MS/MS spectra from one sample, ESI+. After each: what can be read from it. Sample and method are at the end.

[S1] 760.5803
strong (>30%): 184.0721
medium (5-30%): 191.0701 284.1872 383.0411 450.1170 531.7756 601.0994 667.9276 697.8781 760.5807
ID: Level 3: PC 34:1 | C42H82NO8P | [M+H]+. Observed at 5.9 min.
Annotated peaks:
  191.0701 = C11H11O3+
  284.1872 = C15H26NO4+
  760.5807 = precursor

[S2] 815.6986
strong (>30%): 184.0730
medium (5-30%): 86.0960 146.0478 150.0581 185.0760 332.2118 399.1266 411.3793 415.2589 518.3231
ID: SM 42:1;O2, C47H95N2O6P, [M+H]+; sphingomyelin by its class-specific fragments. Observed at 6.6 min.
Annotated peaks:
  86.0960 = C5H12N+
  411.3793 = C26H51O3+

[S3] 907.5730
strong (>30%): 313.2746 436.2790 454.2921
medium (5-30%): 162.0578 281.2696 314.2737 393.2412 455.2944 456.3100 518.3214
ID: Composition C42H89N2O14P2+; not identified further. Likely class: Glycerophospholipids. Observed at 6.7 min.
Annotated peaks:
  436.2790 = C21H43NO6P+

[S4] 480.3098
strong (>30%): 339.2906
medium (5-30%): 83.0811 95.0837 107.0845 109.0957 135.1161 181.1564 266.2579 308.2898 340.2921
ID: Fragments are those of a lysophosphatidylethanolamine. Mass fits LPE 18:1, C23H46NO7P, as [M+H]+. Observed at 6.8 min.
Annotated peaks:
  107.0845 = C8H11+
  135.1161 = C10H15+
  339.2906 = C21H39O3+

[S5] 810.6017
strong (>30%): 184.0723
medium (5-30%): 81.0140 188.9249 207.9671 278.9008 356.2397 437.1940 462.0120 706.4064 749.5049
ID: Level 3: PC 38:4 | C46H84NO8P | [M+H]+. Observed at 6.9 min.
Annotated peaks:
  356.2397 = C19H34NO5+

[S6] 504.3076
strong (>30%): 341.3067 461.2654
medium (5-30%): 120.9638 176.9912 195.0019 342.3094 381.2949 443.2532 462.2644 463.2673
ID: C23H48NO7P, [M+Na]+: LPE 18:0 or an isomer (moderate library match). Compound class: lysophosphatidylethanolamine. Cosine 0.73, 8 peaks. Observed at 7.4 min.
Annotated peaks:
  176.9912 = C3H7NaO5P+
  195.0019 = C3H9NaO6P+
  341.3067 = C21H41O3+
  381.2949 = C21H42NaO4+
  443.2532 = C21H41NaO6P+ loss of C2H7NO
  461.2654 = C21H43NaO7P+ loss of C2H5N

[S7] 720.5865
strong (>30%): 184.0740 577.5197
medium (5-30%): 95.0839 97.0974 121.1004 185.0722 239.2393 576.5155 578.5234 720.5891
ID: [M+H]+ of PC O-32:0, C40H82NO7P (rule-based lipid annotation). Observed at 8.0 min.
Annotated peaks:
  95.0839 = C7H11+
  121.1004 = C9H13+
  577.5197 = C37H69O4+
  720.5891 = precursor

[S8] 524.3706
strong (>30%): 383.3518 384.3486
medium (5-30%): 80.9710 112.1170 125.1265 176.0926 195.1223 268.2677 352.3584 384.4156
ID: lysophosphatidylethanolamine; LPE 21:0; C26H54NO7P; [M+H]+. Observed at 8.5 min.
Annotated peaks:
  176.0926 = C7H14NO4+
  352.3584 = C23H46NO+
  383.3518 = C24H47O3+
  384.3486 = C23H46NO3+
  384.4156 = C25H54NO+

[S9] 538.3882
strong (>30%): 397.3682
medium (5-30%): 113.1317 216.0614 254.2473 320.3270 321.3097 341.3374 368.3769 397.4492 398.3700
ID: Fragments are those of a lysophosphatidylethanolamine. Mass fits LPE 22:0, C27H56NO7P, as [M+H]+. Observed at 8.7 min.
Annotated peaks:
  113.1317 = C8H17+
  216.0614 = C5H15NO6P+
  254.2473 = C16H32NO+
  341.3374 = C22H45O2+
  397.3682 = C25H49O3+

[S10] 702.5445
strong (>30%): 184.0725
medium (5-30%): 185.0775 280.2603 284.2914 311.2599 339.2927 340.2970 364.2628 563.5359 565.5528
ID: Ion formula probably C39H77NO7P+. Likely class: Glycerophospholipids. Observed at 9.1 min.
Annotated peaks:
  280.2603 = C18H34NO+
  284.2914 = C18H38NO+
  340.2970 = C24H38N+
  563.5359 = C37H71O3+
  565.5528 = C37H73O3+

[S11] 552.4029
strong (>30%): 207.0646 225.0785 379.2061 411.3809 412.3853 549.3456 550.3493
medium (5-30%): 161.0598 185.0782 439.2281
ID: Lipid: LPE 23:0 (C28H58NO7P, [M+H]+). Observed at 9.4 min.
Annotated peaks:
  161.0598 = C10H9O2+
  207.0646 = C11H11O4+
  411.3809 = C26H51O3+

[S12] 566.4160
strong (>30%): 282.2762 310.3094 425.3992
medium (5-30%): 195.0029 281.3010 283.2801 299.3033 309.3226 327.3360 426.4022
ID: Lipid: LPE 24:0 (C29H60NO7P, [M+H]+). Observed at 10.3 min.
Annotated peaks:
  282.2762 = C18H36NO+
  310.3094 = C20H40NO+
  425.3992 = C27H53O3+

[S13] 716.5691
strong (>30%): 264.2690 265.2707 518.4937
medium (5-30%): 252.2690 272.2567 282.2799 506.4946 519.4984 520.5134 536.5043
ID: Ion C40H78NO9+, likely [M+H]+ of C40H77NO9; structure open. Likely class: Sphingolipids. Observed at 10.6 min.
Annotated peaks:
  252.2690 = C17H34N+
  264.2690 = C18H34N+
  272.2567 = C16H34NO2+
  282.2799 = C18H36NO+
  506.4946 = C33H64NO2+
  518.4937 = C34H64NO2+
  536.5043 = C34H66NO3+

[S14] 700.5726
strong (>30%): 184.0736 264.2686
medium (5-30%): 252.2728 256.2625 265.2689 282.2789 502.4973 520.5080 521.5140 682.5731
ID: HexCer 18:1;O2/16:0, C40H77NO8, [M+H]+; hexosylceramide by its class-specific fragments. Observed at 10.9 min.
Annotated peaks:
  256.2625 = C16H34NO+
  264.2686 = C18H34N+
  282.2789 = C18H36NO+
  502.4973 = C34H64NO+
  520.5080 = C34H66NO2+

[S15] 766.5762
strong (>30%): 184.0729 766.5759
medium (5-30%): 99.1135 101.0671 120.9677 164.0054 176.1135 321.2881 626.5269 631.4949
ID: ether phosphatidylcholine; PC O-36:5; C44H80NO7P; [M+H]+. Observed at 11.7 min.
Annotated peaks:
  120.9677 = C2H2O4P+
  626.5269 = C37H73NO4P+
  766.5759 = precursor

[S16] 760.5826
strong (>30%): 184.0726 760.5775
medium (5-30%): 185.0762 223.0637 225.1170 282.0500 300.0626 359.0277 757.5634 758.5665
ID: Level 3: PC 34:1 | C42H82NO8P | [M+H]+. Observed at 11.9 min.

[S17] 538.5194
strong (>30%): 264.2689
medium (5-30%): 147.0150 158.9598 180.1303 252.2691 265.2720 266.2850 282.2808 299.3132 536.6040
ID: ceramide; Cer 18:1;O2/16:0; C34H67NO3; [M+H]+. Observed at 12.5 min.
Annotated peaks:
  252.2691 = C17H34N+
  264.2689 = C18H34N+
  266.2850 = C18H36N+

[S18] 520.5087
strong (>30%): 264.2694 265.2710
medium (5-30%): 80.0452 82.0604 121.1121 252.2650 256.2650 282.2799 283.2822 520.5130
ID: Fragments are those of a ceramide. Mass fits Cer 18:1;O2/16:0, C34H67NO3, as [M+H-H2O]+. Observed at 12.6 min.
Annotated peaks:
  264.2694 = C18H34N+
  282.2799 = C18H36NO+
  520.5130 = precursor

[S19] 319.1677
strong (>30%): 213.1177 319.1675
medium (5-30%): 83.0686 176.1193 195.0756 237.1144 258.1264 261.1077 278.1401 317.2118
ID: No annotation. Observed at 13.2 min.

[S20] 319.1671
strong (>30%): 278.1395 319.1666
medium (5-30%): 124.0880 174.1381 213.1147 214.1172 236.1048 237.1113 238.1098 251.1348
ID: Unknown. Observed at 13.2 min.

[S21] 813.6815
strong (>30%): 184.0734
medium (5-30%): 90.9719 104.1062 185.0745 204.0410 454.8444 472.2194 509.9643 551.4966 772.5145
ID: Level 3: SM 42:2;O2 | C47H93N2O6P | [M+H]+. Observed at 13.4 min.
Annotated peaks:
  104.1062 = C5H14NO+
  204.0410 = C7H11NO4P+

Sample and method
Organism listed for the study: Homo sapiens
MS platform: maXis
Preparation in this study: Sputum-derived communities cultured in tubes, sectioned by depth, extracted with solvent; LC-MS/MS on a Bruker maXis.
Sample metadata: material: sputum culture section; treatment: tobramycin
Project: 3D WinCF Tubes
Keywords: cystic fibrosis
